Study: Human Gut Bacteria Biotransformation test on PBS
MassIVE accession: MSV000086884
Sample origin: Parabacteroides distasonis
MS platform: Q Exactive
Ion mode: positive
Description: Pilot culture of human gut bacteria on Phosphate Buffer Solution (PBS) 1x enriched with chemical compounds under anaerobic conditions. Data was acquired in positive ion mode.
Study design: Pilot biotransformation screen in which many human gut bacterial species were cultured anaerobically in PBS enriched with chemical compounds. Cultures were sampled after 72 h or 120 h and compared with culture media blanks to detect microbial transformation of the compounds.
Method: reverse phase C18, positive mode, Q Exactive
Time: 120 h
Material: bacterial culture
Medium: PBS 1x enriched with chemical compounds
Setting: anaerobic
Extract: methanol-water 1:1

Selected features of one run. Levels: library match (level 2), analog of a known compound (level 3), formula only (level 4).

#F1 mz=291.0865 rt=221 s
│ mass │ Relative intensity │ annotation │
│ 139.039 │ 999 │ C7H7O3+ │
│ 123.044 │ 502 │ C7H7O2+ │
│ 147.044 │ 183 │ C9H7O2+ │
│ 165.055 │ 179 │ C9H9O3+ │
│ 207.065 │ 85 │ C11H11O4+ (loss of C4H4O2) │
│ 291.086 │ 68 │ C15H15O6+ precursor │
│ 161.060 │ 40 │ C10H9O2+ │
│ 151.039 │ 30 │ C8H7O3+ │
│ 179.070 │ 25 │ C10H11O3+ │
│ 119.049 │ 18 │ C8H7O+ │
Annotation: [M+H]+ of epicatechin (C15H14O6); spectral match. Oc1cc(O)c2c(c1)OC(c1ccc(O)c(O)c1)C(O)C2 The spectrum does not separate it from 3`,4,4`,5,7-Pentahydroxyflavan (Oc1cc(O)c2c(c1)OC(c1ccc(O)c(O)c1)CC2O).

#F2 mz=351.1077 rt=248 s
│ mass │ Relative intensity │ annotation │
│ 153.055 │ 999 │ C8H9O3+ │
│ 151.039 │ 814 │ C8H7O3+ │
│ 181.049 │ 741 │ C9H9O4+ │
│ 301.071 │ 273 │ C16H13O6+ (loss of CH6O2) │
│ 351.110 │ 264 │ C17H19O8+ precursor │
│ 169.050 │ 239 │ C8H9O4+ │
│ 273.076 │ 215 │ C15H13O5+ (loss of C2H6O3) │
│ 171.065 │ 207 │ C8H11O4+ │
│ 123.044 │ 198 │ C7H7O2+ │
│ 163.039 │ 176 │ C9H7O3+ │
Annotation: Composition C17H19O8+; not identified further. Confidence 0.98.

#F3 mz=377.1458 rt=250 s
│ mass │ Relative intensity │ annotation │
│ 243.088 │ 999 │ C12H11N4O2+ (piece *n1c2nc(=O)[nH]c(=O)c-2nc2cc(C)c(C)cc21) │
│ 377.146 │ 984 │ C17H21N4O6+ precursor │
│ 69.034 │ 110 │ C4H5O+ │
│ 99.044 │ 80 │ C5H7O2+ │
│ 57.034 │ 72 │ C3H5O+ │
│ 172.087 │ 69 │ C10H10N3+ │
│ 359.135 │ 48 │ C17H19N4O5+ (loss of H2O) │
│ 216.077 │ 47 │ C11H10N3O2+ │
│ 200.082 │ 41 │ C11H10N3O+ │
│ 71.049 │ 38 │ C4H7O+ │
Annotation: C17H20N4O6, seen as [M+H]+. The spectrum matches Riboflavin, Cc1cc2nc3c(=O)[nH]c(=O)nc-3n(CC(O)C(O)C(O)CO)c2cc1C (MSI level 2).

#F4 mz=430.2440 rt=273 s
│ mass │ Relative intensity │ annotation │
│ 216.123 │ 999 │ C10H18NO4+ │
│ 123.117 │ 239 │ C9H15+ │
│ 430.244 │ 234 │ C21H36NO8+ precursor │
│ 159.065 │ 232 │ C7H11O4+ │
│ 115.039 │ 94 │ C5H7O3+ │
│ 81.070 │ 80 │ C6H9+ │
│ 102.092 │ 72 │ C5H12NO+ │
│ 84.081 │ 63 │ C5H10N+ │
│ 176.092 │ 40 │ C7H14NO4+ │
│ 99.044 │ 35 │  │
Annotation: Composition C21H36NO8+; not identified further. Confidence 0.99.

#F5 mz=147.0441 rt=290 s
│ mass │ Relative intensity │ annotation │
│ 147.044 │ 999 │ C9H7O2+ precursor │
│ 119.049 │ 845 │ C8H7O+ (loss of CO) │
│ 91.054 │ 259 │ C7H7+ (loss of C2O2) │
│ 123.964 │ 35 │  │
│ 124.015 │ 22 │  │
│ 65.039 │ 13 │  │
│ 105.955 │ 10 │  │
Annotation: Composition C9H7O2+; not identified further. Confidence 1.00.
